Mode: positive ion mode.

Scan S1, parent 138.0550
65.0390:150[C5H5+ (C2H3NO2 lost)] 67.0546:425[C5H7+ (C2HNO2 lost)] 70.9421:155 74.0968:168 80.0497:100[C5H6N+ (C2H2O2 lost)] 81.0337:166[C5H5O+ (C2H3NO lost)] 81.0701:225 82.0653:735[C5H8N+ (C2O2 lost)] 83.0493:616[C5H7O+ (C2HNO lost)] 92.0495:121[C6H6N+ (CH2O2 lost)] 93.0699:107 94.0652:273[C6H8N+ (CO2 lost)] 95.0492:443[C6H7O+ (HNCO lost)] 95.0604:114 95.0856:176 96.0443:160[C5H6NO+ (C2H2O lost)] 97.0648:152 109.0762:256 110.0602:697[C6H8NO+ (CO lost)] 111.0440:109[C6H7O2+ (HCN lost)] 111.0552:101 111.9684:690 112.0393:141[C5H6NO2+ (C2H2 lost)] 120.0444:192[C7H6NO+ (H2O lost)] 121.0760:459 122.0601:219 129.9791:129 138.0550:999[C7H8NO2+ precursor]
Interpretation: The ion is C7H8NO2+. Retention 90 s.

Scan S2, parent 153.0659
58.0656:76 59.0734:68 68.0498:47[C4H6N+ (C3H3NO2 lost)] 80.0497:165[C5H6N+ (C2H3NO2 lost)] 81.0337:92[C5H5O+ (C2H4N2O lost)] 83.0494:34 86.0238:16 95.0493:19 96.0809:36 98.0602:41[C5H8NO+ (C2HNO lost)] 102.0220:28 107.0604:150[C6H7N2+ (CH2O2 lost)] 108.0444:999[C6H6NO+ (CH3NO lost)] 108.0808:72 109.0285:50[C6H5O2+ (CH4N2 lost)] 109.0479:31 110.0600:34 112.0758:25 124.0758:18 125.0710:348[C6H9N2O+ (CO lost)] 126.0550:583[C6H8NO2+ (HCN lost)] 129.0202:19 130.0170:55 135.0552:31 135.0918:38 136.0394:19 136.0758:124 153.0660:88[C7H9N2O2+ precursor]
Interpretation: C7H9N2O2+; most likely C7H8N2O2 as [M+H]+. No structure assigned. Retention 59 s.

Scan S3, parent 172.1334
58.0656:999 67.0546:354[C5H7+] 69.0703:182[C5H9+] 71.0495:201[C4H7O+] 74.0605:170 81.0700:156[C6H9+ (C3H9NO2 lost)] 83.0856:176[C6H11+ (C3H7NO2 lost)] 84.9598:181 93.0699:150[C7H9+ (C2H9NO2 lost)] 95.0856:196[C7H11+ (C2H7NO2 lost)] 97.0649:165[C6H9O+ (C3H9NO lost)] 98.0601:113 98.9842:133 99.0805:169[C6H11O+ (C3H7NO lost)] 100.1121:444 107.0856:134[C8H11+ (CH7NO2 lost)] 109.1013:655[C8H13+ (CH5NO2 lost)] 111.0805:272[C7H11O+ (C2H7NO lost)] 125.0961:272[C8H13O+ (CH5NO lost)] 126.0551:397 127.0391:257 128.1071:622 130.9666:163 138.0550:191 148.9770:136 155.1067:116[C9H15O2+ (NH3 lost)] 155.1180:341 172.1333:113[C9H18NO2+ precursor]
Interpretation: The ion is C9H18NO2+. May be an in-source fragment. Retention 77 s.

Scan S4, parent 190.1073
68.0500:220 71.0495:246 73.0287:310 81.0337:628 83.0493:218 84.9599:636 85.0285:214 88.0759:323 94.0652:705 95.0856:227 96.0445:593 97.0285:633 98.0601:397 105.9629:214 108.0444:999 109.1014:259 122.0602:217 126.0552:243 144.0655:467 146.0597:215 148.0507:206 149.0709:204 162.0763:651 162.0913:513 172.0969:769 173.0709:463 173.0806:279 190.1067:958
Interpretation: No annotation. Retention 107 s.

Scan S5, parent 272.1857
57.0705:14 58.0657:999[C3H8N+] 59.0690:26 67.0547:17 74.0967:25 81.0701:84[C6H9+] 84.0809:69[C5H10N+] 84.9597:19 85.0287:11 90.9767:11 93.0700:12 95.0856:18 102.0915:12 107.0856:10 111.0441:14 115.0390:56[C5H7O3+] 123.1169:297[C9H15+] 124.1203:25 125.0962:12 133.0496:21 140.1435:88[C9H18N+] 174.9003:11 192.9106:21 209.1179:11 248.9007:20 272.1859:705[C14H26NO4+ precursor]
Interpretation: C14H26NO4+; most likely C14H25NO4 as [M+H]+. No structure assigned. Likely class: Fatty Acyls. Retention 78 s.
Structure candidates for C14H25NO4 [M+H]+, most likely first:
  COC(=O)CCC(=O)OC1CC(C)(C)NC(C)(C)C1, p=0.25
  CC1(C)CC(OC(=O)CCCC(=O)O)CC(C)(C)N1, p=0.23
  CC(CC(=O)OC1CC(C)(C)NC(C)(C)C1)C(=O)O, p=0.04
  other, p=0.48

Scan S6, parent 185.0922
55.9349:135 67.0545:117[C5H7+] 72.0811:142[C4H10N+] 84.0445:168[C4H6NO+] 84.9598:762 86.0966:440[C5H12N+ (C3HNO3 lost)] 95.0605:124[C5H7N2+ (C3H6O3 lost)] 107.0603:263[C6H7N2+ (C2H6O3 lost)] 109.0649:121[C7H9O+ (CH4N2O2 lost)] 113.9638:154 114.9563:344 115.9640:199 116.0706:151[C5H10NO2+ (C3H3NO lost)] 116.9718:325 117.9797:411 121.0761:433[C7H9N2+ (CH2O2 + H2O lost)] 125.0000:300 126.0550:537[C6H8NO2+ (C2H5NO lost)] 137.0712:328[C7H9N2O+ (CH4O2 lost)] 140.0707:188[C7H10NO2+ (CH3NO lost)] 143.9967:127 144.0655:230[C6H10NO3+ (C2H3N lost)] 149.0710:999[C8H9N2O+ (2 H2O lost)] 150.0745:135 151.0759:116 163.9404:188 167.0816:678[C8H11N2O2+ (H2O lost)] 185.0920:527[C8H13N2O3+ precursor]
Interpretation: The ion is C8H13N2O3+. Retention 129 s.
Structure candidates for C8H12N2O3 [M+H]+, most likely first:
  4-pyrazin-2-ylbutane-1,2,3-triol, OCC(O)C(O)Cc1cnccn1, p=0.22
  3-[3-(hydroxymethyl)pyrazin-2-yl]propane-1,2-diol, OCc1nccnc1CC(O)CO, p=0.06
  other, p=0.72

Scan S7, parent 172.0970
67.0546:165[C5H7+] 72.0447:116[C3H6NO+] 81.0337:131[C5H5O+ (C3H9NO2 lost)] 83.0493:128[C5H7O+ (C3H7NO2 lost)] 84.0447:135[C4H6NO+ (C4H8O2 lost)] 84.9599:804 85.0287:145[C4H5O2+ (C4H9NO lost)] 95.0492:116[C6H7O+ (C2H7NO2 lost)] 98.0601:176[C5H8NO+ (C3H6O2 lost)] 98.9841:144 100.1122:999[C6H14N+ (C2O3 lost)] 102.9703:141 109.0284:150[C6H5O2+ (C2H9NO lost)] 109.0650:106[C7H9O+ (CH5NO2 lost)] 109.1013:257 111.0442:294[C6H7O2+ (C2H7NO lost)] 126.0550:874[C6H8NO2+ (C2H6O lost)] 127.0390:525[C6H7O3+ (C2H7N lost)] 128.1433:179 130.0866:101[C6H12NO2+ (C2H2O lost)] 130.9666:199 138.0550:456[C7H8NO2+ (CH6O lost)] 144.0656:185[C6H10NO3+ (C2H4 lost)] 148.9772:257 149.9406:163 154.0865:139[C8H12NO2+ (H2O lost)] 155.1068:105 172.0967:632[C8H14NO3+ precursor]
Interpretation: The ion is C8H14NO3+. Retention 97 s.

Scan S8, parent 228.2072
55.0548:62[C4H7+] 57.0703:58[C4H9+] 67.0547:62[C5H7+] 70.0654:56[C4H8N+] 72.0811:999[C4H10N+] 76.9720:58 90.9768:81 91.8915:73 98.9842:56 100.1122:50[C6H14N+] 106.0180:48 109.0648:76[C7H9O+] 109.1013:85[C8H13+] 111.0442:76 126.0916:54[C7H12NO+] 127.0155:66 139.1712:45 140.8919:53 155.0469:59 156.1384:311[C9H18NO+ (C3H8N2 lost)] 183.1493:424[C10H19N2O+ (C2H7N lost)] 212.1003:49
Interpretation: The ion is C12H26N3O+. Retention 171 s.

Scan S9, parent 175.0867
51.0534:68 56.9758:54 68.0499:114[C4H6N+] 72.0810:77 80.0496:536[C5H6N+ (C5H5NO lost)] 81.0337:113[C5H5O+ (C5H6N2 lost)] 97.0650:96[C6H9O+ (C4H2N2 lost)] 108.0444:130[C6H6NO+ (C4H5N lost)] 141.0907:76 148.0760:122[C9H10NO+ (HCN lost)] 148.0872:81 149.0714:81[C8H9N2O+ (C2H2 lost)] 158.0812:162 175.0866:999[C10H11N2O+ precursor]
Interpretation: C10H11N2O+; most likely C10H10N2O as [M+H]+. No structure assigned. Retention 153 s.

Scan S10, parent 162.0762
57.0341:123[C3H5O+] 60.0449:230[C2H6NO+] 61.0289:540[C2H5O2+] 69.0339:693[C4H5O+ (C2H7NO3 lost)] 71.0495:155[C4H7O+ (C2H5NO3 lost)] 72.0447:108[C3H6NO+ (C3H6O3 lost)] 73.0288:390[C3H5O2+ (C3H7NO2 lost)] 74.0604:317[C3H8NO+ (C3H4O3 lost)] 75.0443:90[C3H7O2+ (C3H5NO2 lost)] 81.0337:119[C5H5O+ (CH7NO3 lost)] 84.0446:88[C4H6NO+ (C2H6O3 lost)] 84.9599:112 85.0286:999[C4H5O2+ (C2H7NO2 lost)] 91.0390:205[C3H7O3+ (C3H5NO lost)] 96.0444:120[C5H6NO+ (CH6O3 lost)] 97.0285:305[C5H5O2+ (CH7NO2 lost)] 98.0602:251[C5H8NO+ (CH2O2 + H2O lost)] 99.0442:268[C5H7O2+ (CH5NO2 lost)] 103.0390:97[C4H7O3+ (C2H5NO lost)] 116.0707:511[C5H10NO2+ (CH2O2 lost)] 117.0547:969[C5H9O3+ (CH3NO lost)] 126.0551:140[C6H8NO2+ (2 H2O lost)] 127.0389:146[C6H7O3+ (H2O + NH3 lost)] 134.0812:595[C5H12NO3+ (CO lost)] 144.0656:328[C6H10NO3+ (H2O lost)] 145.0497:95[C6H9O4+ (NH3 lost)] 145.0762:95 162.0759:339[C6H12NO4+ precursor]
Interpretation: The ion is C6H12NO4+. Retention 66 s.

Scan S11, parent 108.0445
53.0391:194[C4H5+ (C2HNO lost)] 55.0183:39[C3H3O+ (C3H3N lost)] 58.0737:7 65.0389:7 67.0546:38 68.0134:52[C3H2NO+ (C3H4 lost)] 68.0499:12 68.9825:9 79.0546:10 80.0497:617[C5H6N+ (CO lost)] 81.0337:280[C5H5O+ (HCN lost)] 81.0700:22 82.0139:7 82.0653:90 86.0065:11 86.9928:21 87.0041:31 88.0044:7 91.0543:14 95.0985:7 96.0444:82 100.0245:19 105.0033:31 108.0444:999[C6H6NO+ precursor]
Interpretation: The ion is C6H6NO+. Retention 80 s.
Structure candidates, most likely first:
  3-amino-4-hydroxycyclohexa-2,5-dien-1-one, NC1=CC(=O)C=CC1O as [M+H-H2O]+, p=0.09
  Pyridine-3-carbaldehyde, O=Cc1cccnc1 as [M+H]+, p=0.05
  other, p=0.86

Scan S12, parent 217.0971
80.0497:218[C5H6N+] 80.9481:196 81.0338:999[C5H5O+] 83.0493:166[C5H7O+] 94.0652:299[C6H8N+] 95.0493:139[C6H7O+] 101.0599:81[C5H9O2+] 108.0445:171[C6H6NO+] 111.0442:310[C6H7O2+] 122.0600:182[C7H8NO+ (C5H5NO lost)] 150.0554:97[C8H8NO2+ (C4H5N lost)] 155.0705:559 159.0553:104[C9H7N2O+ (C3H6O lost)] 159.0651:174 160.0754:107[C10H10NO+ (C2H3NO lost)] 172.0757:140[C11H10NO+ (CH3NO lost)] 173.0811:385 175.0868:460[C10H11N2O+ (C2H2O lost)] 176.0707:448[C10H10NO2+ (C2H3N lost)] 188.0711:145[C11H10NO2+ (CH3N lost)] 189.1024:360[C11H13N2O+ (CO lost)] 190.0863:252[C11H12NO2+ (HCN lost)] 199.0864:238[C12H11N2O+ (H2O lost)] 199.0955:113 200.0706:212[C12H10NO2+ (NH3 lost)] 200.0905:96 201.0662:97[C11H9N2O2+ (CH4 lost)] 217.0972:895[C12H13N2O2+ precursor]
Interpretation: The ion is C12H13N2O2+. Retention 84 s.

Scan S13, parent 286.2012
54.0541:47 58.9825:58 60.0812:121[C3H10N+] 74.0967:111[C4H12N+] 79.0540:53[C6H7+] 85.0285:999[C4H5O2+] 97.1012:113[C7H13+] 106.0651:256[C7H8N+] 111.1167:105[C8H15+] 286.2017:483[C15H28NO4+ precursor]
Interpretation: The ion is C15H28NO4+. Likely class: Fatty Acyls. Retention 172 s.

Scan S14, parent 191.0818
59.0497:107[C3H7O+] 73.0287:129[C3H5O2+] 73.0650:90 81.0337:135[C5H5O+] 81.0701:209[C6H9+] 83.0493:90[C5H7O+] 84.0446:108[C4H6NO+] 84.9599:174 85.0286:89[C4H5O2+] 96.0444:274[C5H6NO+ (C5H5NO lost)] 97.0285:162[C5H5O2+ (C5H6N2 lost)] 98.0602:144[C5H8NO+ (C5H3NO lost)] 100.0759:97 101.0597:116 105.9630:152 108.0445:254[C6H6NO+ (C4H5NO lost)] 109.1012:96 111.0442:148[C6H7O2+ (C4H4N2 lost)] 122.0600:142[C7H8NO+ (C3H3NO lost)] 126.0548:96[C6H8NO2+ (C4H3N lost)] 128.0193:125 137.1325:162 146.0602:96[C9H8NO+ (CH3NO lost)] 164.0704:169[C9H10NO2+ (HCN lost)] 172.0967:94 173.0711:121[C10H9N2O+ (H2O lost)] 174.0551:129[C10H8NO2+ (NH3 lost)] 191.0816:999[C10H11N2O2+ precursor]
Interpretation: The ion is C10H11N2O2+. Retention 119 s.

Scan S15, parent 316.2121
62.0605:60[C2H8NO+] 81.0701:58[C6H9+] 84.0809:28 102.0914:999[C5H12NO+] 103.0948:57 115.0390:31 123.1169:193[C9H15+] 124.1203:30 128.1072:35 133.0495:14 184.1697:13 316.2121:344[C16H30NO5+ precursor]
Interpretation: C16H30NO5+; most likely C16H29NO5 as [M+H]+. No structure assigned. Likely class: Fatty Acyls. Retention 75 s.
Structure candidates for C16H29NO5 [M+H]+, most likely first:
  COC(=O)CCC(=O)OCCN1C(C)(C)CC(O)CC1(C)C, p=0.11
  CC1(C)CC(OC(=O)CCCC(=O)O)CC(C)(C)N1CCO (in silico), p=0.03
  COC(=O)CCC(=O)OC1CC(C)(C)N(CCO)C(C)(C)C1 (in silico), p=0.03
  other, p=0.83

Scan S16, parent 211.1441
58.0656:37[C3H8N+] 59.0496:42[C3H7O+] 70.0655:450[C4H8N+] 86.0966:87[C5H12N+] 97.0649:26[C6H9O+] 98.0602:45[C5H8NO+] 99.0441:19[C5H7O2+] 105.0369:23 107.0855:40[C8H11+] 109.0650:42[C7H9O+] 111.0441:38[C6H7O2+] 114.0914:59[C6H12NO+ (C5H7NO lost)] 127.0864:20[C6H11N2O+ (C5H8O lost)] 133.1012:18 138.1279:43[C9H16N+ (C2H3NO2 lost)] 143.1180:24[C7H15N2O+ (C4H4O lost)] 148.0249:29 153.0911:34[C9H13O2+ (C2H6N2 lost)] 155.1544:21[C9H19N2+ (C2O2 lost)] 164.0199:22 168.1132:24 177.0910:32 183.1494:127[C10H19N2O+ (CO lost)] 194.0812:36 194.1172:33[C11H16NO2+ (NH3 lost)] 195.0654:28 195.1239:17 211.1442:999[C11H19N2O2+ precursor]
Interpretation: The ion is C11H19N2O2+. Likely class: Carboxylic acids and derivatives. Retention 78 s.

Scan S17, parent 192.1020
57.0341:24[C3H5O+] 58.0656:31[C3H8N+] 59.0497:198[C3H7O+] 80.0498:18[C5H6N+] 81.0336:34[C5H5O+] 84.9598:32 96.0444:34[C5H6NO+ (C6H8O lost)] 98.0601:53[C5H8NO+ (C6H6O lost)] 101.0598:20[C5H9O2+ (C6H5N lost)] 105.0335:17[C7H5O+ (C4H9NO lost)] 108.0444:47[C6H6NO+ (C5H8O lost)] 110.0604:17[C6H8NO+ (C5H6O lost)] 111.0444:18[C6H7O2+ (C5H7N lost)] 115.9411:21 122.0601:38[C7H8NO+ (C4H6O lost)] 126.0547:23[C6H8NO2+ (C5H6 lost)] 129.0183:31 135.0440:76[C8H7O2+ (C3H7N lost)] 136.0755:30[C8H10NO+ (C3H4O lost)] 148.0394:19[C8H6NO2+ (C3H8 lost)] 148.0756:50[C9H10NO+ (C2H4O lost)] 164.0705:26[C9H10NO2+ (C2H4 lost)] 164.9850:22 165.1017:22 175.0869:21 176.0704:24[C10H10NO2+ (CH4 lost)] 178.2020:17 192.1020:999[C11H14NO2+ precursor]
Interpretation: The ion is C11H14NO2+. Retention 79 s.

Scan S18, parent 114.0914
55.0547:116[C4H7+ (C2H5NO lost)] 57.0340:22 58.0656:60[C3H8N+ (C3H4O lost)] 67.0547:25 68.0499:45[C4H6N+ (C2H6O lost)] 69.0339:45[C4H5O+ (C2H7N lost)] 69.0451:20 69.0702:71[C5H9+ (CH3NO lost)] 70.0655:199[C4H8N+ (C2H4O lost)] 71.0294:104 71.0689:19 72.0811:748[C4H10N+ (C2H2O lost)] 72.9375:104 74.0968:91 79.0545:30[C6H7+ (H2O + NH3 lost)] 84.0808:20 85.0762:60 86.0602:84[C4H8NO+ (C2H4 lost)] 86.0840:36 90.9477:36 95.0604:19 96.0444:25 96.0809:296[C6H10N+ (H2O lost)] 97.0283:21 97.0649:46[C6H9O+ (NH3 lost)] 97.0843:26 98.0964:47 114.0914:999[C6H12NO+ precursor]
Interpretation: The ion is C6H12NO+. Retention 177 s.

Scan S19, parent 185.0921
72.0811:353[C4H10N+] 84.0445:149[C4H6NO+] 84.9598:519 86.0965:253[C5H12N+ (C3HNO3 lost)] 98.0965:115[C6H12N+ (C2HNO3 lost)] 98.9843:144 107.0604:268[C6H7N2+ (C2H6O3 lost)] 109.0646:118[C7H9O+ (CH4N2O2 lost)] 113.9637:111 114.9562:252 115.9640:225 116.0709:107[C5H10NO2+ (C3H3NO lost)] 116.9719:212 117.9798:344 119.9753:135 121.0760:248[C7H9N2+ (CH2O2 + H2O lost)] 124.9998:187 126.0550:427[C6H8NO2+ (C2H5NO lost)] 137.0708:122[C7H9N2O+ (CH4O2 lost)] 140.0706:167[C7H10NO2+ (CH3NO lost)] 141.1389:109 143.9967:115 144.0656:178[C6H10NO3+ (C2H3N lost)] 149.0710:999[C8H9N2O+ (2 H2O lost)] 163.9402:142 167.0815:588[C8H11N2O2+ (H2O lost)] 168.0655:134[C8H10NO3+ (NH3 lost)] 185.0922:496[C8H13N2O3+ precursor]
Interpretation: The ion is C8H13N2O3+. Retention 155 s.
Structure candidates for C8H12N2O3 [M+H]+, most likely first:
  4-pyrazin-2-ylbutane-1,2,3-triol, OCC(O)C(O)Cc1cnccn1, p=0.22
  3-[3-(hydroxymethyl)pyrazin-2-yl]propane-1,2-diol, OCc1nccnc1CC(O)CO, p=0.06
  other, p=0.72

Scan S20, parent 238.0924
55.0184:205[C3H3O+] 73.0287:999[C3H5O2+] 81.0337:36 82.0653:38 84.9597:47 87.0442:942[C4H7O2+] 89.0596:53[C4H9O2+] 90.9766:37 96.8997:38 105.0547:454[C4H9O3+] 122.0601:40 127.0391:44[C6H7O3+] 136.0756:47 146.0602:42 146.0967:47 146.9740:42 148.0764:41 161.0443:115[C6H9O5+ (C2H7NO2 lost)] 164.0700:45 189.0394:65[C7H9O6+ (CH7NO lost)] 192.1018:80 194.0808:43 202.0864:53 207.0502:109[C7H11O7+ (CH5N lost)] 212.1591:38 220.0969:146 221.0656:131[C8H13O7+ (NH3 lost)] 234.9616:41
Interpretation: C8H16NO7+; most likely C8H12O7 as [M+NH4]+. No structure assigned. Retention 71 s.

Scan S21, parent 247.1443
60.0813:599[C3H10N+ protonated trimethylamine] 61.0845:16 70.9145:13 85.0286:148 106.0862:80 118.0652:22[C8H8N+ (piece *c1c[nH]c2ccccc12)] 124.0869:25 144.0807:46[C10H10N+] 146.0601:321[C9H8NO+] 147.0635:26 165.1186:15 169.9415:16 175.0742:23 175.8263:19 187.0965:28 188.0707:999[C11H10NO2+ (C3H9N lost)] 189.0739:168 224.9272:42 231.0766:19 247.1442:55[C14H19N2O2+ precursor]
Interpretation: [M+H]+ of Hypaphorine (C14H18N2O2); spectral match. C[N+](C)(C)C(Cc1c[nH]c2ccccc12)C(=O)[O-]. (Carboxylic acids and derivatives). Retention 71 s.

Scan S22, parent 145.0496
53.0391:52[C4H5+ (C2H4O4 lost)] 55.0183:40 55.0547:57[C4H7+ (C2H2O4 lost)] 57.0340:78[C3H5O+ (C3H4O3 lost)] 69.0339:103[C4H5O+ (C2H4O3 lost)] 70.0655:59 71.0495:261[C4H7O+ (C2H2O3 lost)] 81.0337:146[C5H5O+ (CH2O2 + H2O lost)] 83.0494:79[C5H7O+ (CH2O3 lost)] 84.0446:151 84.9599:361 85.0286:218[C4H5O2+ (C2H4O2 lost)] 86.0602:49 96.0445:51 97.0287:77[C5H5O2+ (CH4O2 lost)] 98.0602:258 99.0442:999[C5H7O2+ (CH2O2 lost)] 100.0475:60 100.0759:81 100.1121:181 102.0550:42 102.9703:41 109.0286:57[C6H5O2+ (2 H2O lost)] 121.9664:48 126.0550:76 127.0390:290[C6H7O3+ (H2O lost)] 128.0706:56 145.0497:216[C6H9O4+ precursor]
Interpretation: The ion is C6H9O4+. Retention 60 s.

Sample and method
Organism or sample type: Homo sapiens
Instrument: Q Exactive
Material: human milk
